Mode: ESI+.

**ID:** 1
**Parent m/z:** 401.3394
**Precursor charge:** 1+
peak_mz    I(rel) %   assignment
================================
97.064     22         C6H9O+
109.064    4
109.101    4          C8H13+
149.096    5          C10H13O+
175.111    4          C12H15O+
177.127    35         C12H17O+
203.143    4          C14H19O+
207.210    7          C15H27+
215.142    4
217.158    5          C15H21O+
229.158    4          C16H21O+
253.195    4
257.189    9          C18H25O+
271.205    9          C19H27O+
287.272    5          C21H35+
365.320    18         C27H41+
383.330    100        C27H43O+
401.340    96         C27H45O2+ precursor
ID: Formula C27H44O2, ion [M+H]+. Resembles 7-alpha-hydroxy-4-cholesten-3-one (CC(C)CCCC(C)C1CCC2C3C(O)CC4=CC(=O)CCC4(C)C3CCC12C) but not peak for peak; possibly an isomer. The isomer 7alpha-Hydroxy-4-cholesten-3-one (CC(C)CCCC(C)C1CCC2C3C(O)C=C4CC(=O)CCC4(C)C3CCC12C) fits about as well. Class: Steroids and steroid derivatives. tR 11.3 min.

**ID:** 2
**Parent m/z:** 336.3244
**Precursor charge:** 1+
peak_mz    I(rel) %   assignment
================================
95.085     21         C7H11+
97.101     15         C7H13+
109.101    20         C8H13+
111.117    10         C8H15+
114.091    10         C6H12NO+
121.101    11         C9H13+
123.117    16         C9H15+
128.107    10         C7H14NO+
135.117    12         C10H15+
137.132    10         C10H17+
142.122    9          C8H16NO+
149.132    10         C11H17+
156.138    8          C9H18NO+
161.132    8          C12H17+
175.148    8          C13H19+
301.289    54         C22H37+
319.299    100        C22H39O+
336.325    67         C22H42NO+ precursor
ID: Composition C22H42NO+; not identified further. Estimated probability 0.99. tR 11.8 min.

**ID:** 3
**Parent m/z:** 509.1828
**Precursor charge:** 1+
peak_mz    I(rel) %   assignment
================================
223.011    13
237.038    3
238.045    3
279.075    9
397.045    5
453.120    100        C19H19F2N4O7+
460.074    19
509.189    4
ID: Level 4: C23H27F2N4O7+. tR 12.0 min.

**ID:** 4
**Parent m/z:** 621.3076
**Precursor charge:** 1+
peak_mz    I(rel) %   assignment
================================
147.116    3          C11H15+
159.080    6          C11H11O+
193.041    5
213.163    6          C16H21+
215.143    18         C15H19O+
223.052    24         C11H12O3P+
243.174    5          C17H23O+
271.205    34         C19H27O+
279.114    33         C15H20O3P+
297.125    3          C15H22O4P+
335.176    21         C19H28O3P+
377.090    4          C15H23O7P2+
397.059    4          C17H19O7P2+
433.153    25         C19H31O7P2+
453.122    30         C21H27O7P2+
509.184    67         C25H35O7P2+
565.247    9          C29H43O7P2+
621.309    100        C33H51O7P2+ precursor
ID: C33H51O7P2+; most likely C33H50O7P2 as [M+H]+. No structure assigned. Class: Benzene and substituted derivatives. Estimated probability 0.96. tR 12.0 min.
Possible structures for C33H50O7P2 [M+H]+ (probability): CC(C)(C)c1ccc(OP2OCC3(CO2)COP(=O)(Oc2ccc(C(C)(C)C)cc2C(C)(C)C)OC3)c(C(C)(C)C)c1 (0.30) | CC(C)(C)c1ccc(OP2(=O)OCC3(CO2)COP(=O)(c2ccc(C(C)(C)C)cc2C(C)(C)C)OC3)c(C(C)(C)C)c1 (in silico) (0.04) | none of these (0.66)

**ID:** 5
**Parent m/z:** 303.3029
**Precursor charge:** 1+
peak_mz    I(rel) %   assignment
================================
93.069     2          C7H9+
95.085     5          C7H11+
107.085    3          C8H11+
109.101    4          C8H13+
121.101    9          C9H13+
123.117    3          C9H15+
135.117    15         C10H15+
137.132    2          C10H17+
149.132    12         C11H17+
163.148    8          C12H19+
177.164    5          C13H21+
191.179    3          C14H23+
205.195    3          C15H25+
219.211    3          C16H27+
221.226    2          C16H29+
233.226    3          C17H29+
247.242    3          C18H31+
303.304    100        C22H39+ precursor
ID: Composition C22H39+; not identified further. May be an in-source fragment. Estimated probability 1.00. tR 13.7 min.

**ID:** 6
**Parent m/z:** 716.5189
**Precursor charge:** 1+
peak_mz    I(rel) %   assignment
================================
95.085     9          C7H11+
97.101     2
109.101    7          C8H13+
121.101    2
123.116    6          C9H15+
135.116    2
137.132    2
146.981    25
184.073    29         C5H15NO4P+
239.236    6          C16H31O+
263.237    7          C18H31O+
306.279    5          C20H36NO+
313.272    3
337.272    3
570.546    9
575.502    100        C37H67O4+
592.527    9          C37H70NO4+
ID: Composition C39H75NO8P+; not identified further. Class: Glycerophospholipids. Estimated probability 1.00. tR 19.1 min.

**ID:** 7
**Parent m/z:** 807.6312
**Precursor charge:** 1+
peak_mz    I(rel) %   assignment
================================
146.982    15         C2H5NaO4P+
184.073    2
584.576    3
602.586    2
624.567    100        C40H75NNaO2+
625.571    24
748.560    31         C42H80NNaO6P+
749.564    8
807.634    2          C45H89N2NaO6P+ precursor
ID: [M+Na]+ of SM 40:2;O2, C45H89N2O6P. Estimated probability 0.94. tR 22.1 min.

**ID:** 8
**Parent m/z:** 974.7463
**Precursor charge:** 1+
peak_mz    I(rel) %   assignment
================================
252.268    11         C17H34N+
264.268    100        C18H34N+
282.278    16         C18H36NO+
368.386    2
614.623    4
632.632    9          C42H82NO2+
ID: C54H104NO13+; most likely C54H103NO13 as [M+H]+. No structure assigned. Class: Sphingolipids. Estimated probability 1.00. tR 23.8 min.

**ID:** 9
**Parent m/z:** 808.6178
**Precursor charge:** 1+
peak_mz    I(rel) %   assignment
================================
91.054     9          C7H7+
93.069     7          C7H9+
95.085     8          C7H11+
105.070    9          C8H9+
107.085    6          C8H11+
119.085    13         C9H11+
121.101    8          C9H13+
129.054    11         C6H9O3+
131.085    7          C10H11+
133.101    10         C10H13+
147.116    6          C11H15+
157.101    5          C12H13+
184.073    7          C5H15NO4P+
203.179    18         C15H23+
269.226    8          C20H29+
350.377    28         C24H48N+
361.273    100        C23H37O3+
448.354    46         C24H51NO4P+
ID: Composition C47H87NO7P+; not identified further. Class: Glycerophospholipids. Estimated probability 0.99. tR 23.9 min.

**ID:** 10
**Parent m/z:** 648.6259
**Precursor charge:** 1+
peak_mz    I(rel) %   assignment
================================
109.100    3
140.947    3
168.862    3
178.141    3
252.267    14         C17H34N+
262.252    5          C18H32N+
264.268    100        C18H34N+
280.263    8          C18H34NO+
282.279    24         C18H36NO+
298.273    5          C18H36NO2+
300.287    7
549.633    3
630.616    9          C42H80NO2+
648.625    44         C42H82NO3+ precursor
ID: Fragments are those of a ceramide. Mass fits Cer 18:1;O2/24:1, C42H81NO3, as [M+H]+. tR 24.3 min.

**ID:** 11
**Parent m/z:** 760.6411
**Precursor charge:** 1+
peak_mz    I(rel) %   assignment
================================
95.085     10         C7H11+
109.101    10         C8H13+
121.101    4          C9H13+
123.117    6          C9H15+
127.112    14         C8H15O+
135.117    4          C10H15+
149.132    3
161.133    4
184.073    12
201.149    3
245.226    5          C18H29+
263.237    15         C18H31O+
337.274    4
463.378    100        C29H51O4+
464.381    17
465.393    4
599.503    36         C39H67O4+
600.507    9
ID: Level 3: TG 44:4 | C47H82O6 | [M+NH4]+. Sum composition; the individual chains are not resolved. tR 24.6 min.

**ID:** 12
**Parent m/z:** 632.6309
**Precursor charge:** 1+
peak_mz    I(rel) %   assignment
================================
252.268    14         C17H34N+
264.268    100        C18H34N+
265.271    11
282.279    22         C18H36NO+
283.282    3
368.388    3
ID: Composition C42H82NO2+; not identified further. Class: Sphingolipids. Estimated probability 1.00. tR 25.1 min.

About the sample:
Organism or sample type: Homo sapiens
Instrument: LTQ Velos ETD
This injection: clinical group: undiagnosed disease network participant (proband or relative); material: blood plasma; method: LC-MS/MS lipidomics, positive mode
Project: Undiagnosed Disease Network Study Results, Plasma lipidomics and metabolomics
